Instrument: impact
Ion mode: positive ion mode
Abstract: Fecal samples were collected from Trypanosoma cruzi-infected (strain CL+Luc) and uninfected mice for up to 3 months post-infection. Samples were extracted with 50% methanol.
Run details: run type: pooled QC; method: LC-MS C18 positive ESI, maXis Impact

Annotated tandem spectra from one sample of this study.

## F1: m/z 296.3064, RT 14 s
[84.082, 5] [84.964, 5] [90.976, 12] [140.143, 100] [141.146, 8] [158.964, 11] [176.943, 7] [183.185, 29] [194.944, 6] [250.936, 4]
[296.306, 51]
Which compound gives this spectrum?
Ion formula C18H38N3+; adduct and structure open. Confidence 0.98.

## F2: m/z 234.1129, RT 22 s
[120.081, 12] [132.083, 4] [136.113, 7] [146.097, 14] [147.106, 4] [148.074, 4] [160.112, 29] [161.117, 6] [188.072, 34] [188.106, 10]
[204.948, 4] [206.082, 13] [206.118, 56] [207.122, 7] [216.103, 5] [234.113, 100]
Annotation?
Likely formula C13H15NO3 ([M+H]+, ion C13H16NO3+). Confidence 0.85.

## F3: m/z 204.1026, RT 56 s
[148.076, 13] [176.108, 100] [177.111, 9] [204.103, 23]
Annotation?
Likely formula C12H13NO2 ([M+H]+, ion C12H14NO2+). Class: Indoles and derivatives. Confidence 0.84.
Structure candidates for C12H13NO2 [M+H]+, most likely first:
  0.34 1-ethyl-5-hydroxy-2-methylindole-3-carbaldehyde, CCn1c(C)c(C=O)c2cc(O)ccc21
  0.66 other

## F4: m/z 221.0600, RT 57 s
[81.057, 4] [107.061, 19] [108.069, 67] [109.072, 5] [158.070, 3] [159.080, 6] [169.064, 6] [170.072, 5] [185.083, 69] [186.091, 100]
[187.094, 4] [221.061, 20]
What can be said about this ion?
Likely formula C10H9ClN4 ([M+H]+, ion C10H10ClN4+). Confidence 0.96.
Structure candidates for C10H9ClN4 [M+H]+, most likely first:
  0.29 4-N-(6-chloropyridazin-3-yl)benzene-1,4-diamine, Nc1ccc(Nc2ccc(Cl)nn2)cc1
  0.04 4-N-(5-chloropyrimidin-2-yl)benzene-1,4-diamine, Nc1ccc(Nc2ncc(Cl)cn2)cc1
  0.03 Nc1ccc(Nc2nccc(Cl)n2)cc1 (in silico)
  0.64 other

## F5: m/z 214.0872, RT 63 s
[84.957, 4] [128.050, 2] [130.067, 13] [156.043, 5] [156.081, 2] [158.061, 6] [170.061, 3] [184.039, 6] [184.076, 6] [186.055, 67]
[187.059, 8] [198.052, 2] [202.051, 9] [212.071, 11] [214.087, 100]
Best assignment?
Ion formula C13H12NO2+; adduct and structure open. Confidence 1.00.

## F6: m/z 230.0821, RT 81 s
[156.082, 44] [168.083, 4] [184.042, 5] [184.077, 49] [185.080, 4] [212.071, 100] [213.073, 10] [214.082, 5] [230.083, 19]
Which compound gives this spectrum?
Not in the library, but it fragments like 2-hydroxy-1-phenyl-5,6,7,8-tetrahydropyrrolizin-3-one (O=C1C(=O)N2CCCC2C1c1ccccc1) offset by +13.9793 = +O -H2. 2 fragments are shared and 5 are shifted. Ion C13H12NO3+, neutral C13H11NO3. Treat the relationship as a lead only.

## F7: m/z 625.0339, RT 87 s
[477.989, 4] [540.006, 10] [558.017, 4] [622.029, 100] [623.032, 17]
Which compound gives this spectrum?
Unknown.

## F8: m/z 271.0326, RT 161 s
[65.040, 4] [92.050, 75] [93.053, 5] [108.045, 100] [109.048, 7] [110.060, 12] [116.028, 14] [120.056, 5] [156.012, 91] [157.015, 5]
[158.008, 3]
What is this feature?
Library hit: sulfamethizole; C9H10N4O2S2; [M+H]+; Cc1nnc(NS(=O)(=O)c2ccc(N)cc2)s1. Class: Benzenoids / Benzene and substituted derivatives.

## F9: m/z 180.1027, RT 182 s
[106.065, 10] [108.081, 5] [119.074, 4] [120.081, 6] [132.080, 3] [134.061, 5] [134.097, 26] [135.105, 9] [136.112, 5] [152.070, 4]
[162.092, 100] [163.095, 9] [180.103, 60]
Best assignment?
Likely formula C10H13NO2 ([M+H]+, ion C10H14NO2+). Confidence 0.87.

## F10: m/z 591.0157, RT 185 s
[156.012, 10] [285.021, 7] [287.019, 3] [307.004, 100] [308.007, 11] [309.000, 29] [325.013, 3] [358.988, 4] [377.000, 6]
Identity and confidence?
Ion formula C20H18Cl2N8NaO4S2+; adduct and structure open. Class: Benzene and substituted derivatives. Confidence 0.97.

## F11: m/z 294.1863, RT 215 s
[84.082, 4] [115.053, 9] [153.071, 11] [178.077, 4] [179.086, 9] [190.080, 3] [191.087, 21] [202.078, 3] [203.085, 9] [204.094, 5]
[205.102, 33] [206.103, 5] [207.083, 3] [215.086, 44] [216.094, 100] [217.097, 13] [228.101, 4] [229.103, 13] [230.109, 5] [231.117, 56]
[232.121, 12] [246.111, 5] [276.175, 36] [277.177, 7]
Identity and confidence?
Likely formula C20H23NO ([M+H]+, ion C20H24NO+). Class: Dibenzocycloheptenes. Confidence 1.00.
Structure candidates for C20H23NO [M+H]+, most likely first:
  0.47 E-10-Hydroxyamitriptyline, CN(C)CCC=C1c2ccccc2CC(O)c2ccccc21
  0.09 CN(C)CCCC1(O)C=c2ccccc2=Cc2ccccc21
  0.05 CN(C)CCCC1(O)c2ccccc2C=Cc2ccccc21
  0.39 other

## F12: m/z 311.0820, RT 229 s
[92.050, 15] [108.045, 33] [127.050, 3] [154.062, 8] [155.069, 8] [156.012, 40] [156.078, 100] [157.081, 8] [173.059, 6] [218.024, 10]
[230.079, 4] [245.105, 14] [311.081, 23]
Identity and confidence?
Ion formula C12H15N4O4S+; adduct and structure open. Class: Benzene and substituted derivatives. Confidence 1.00.
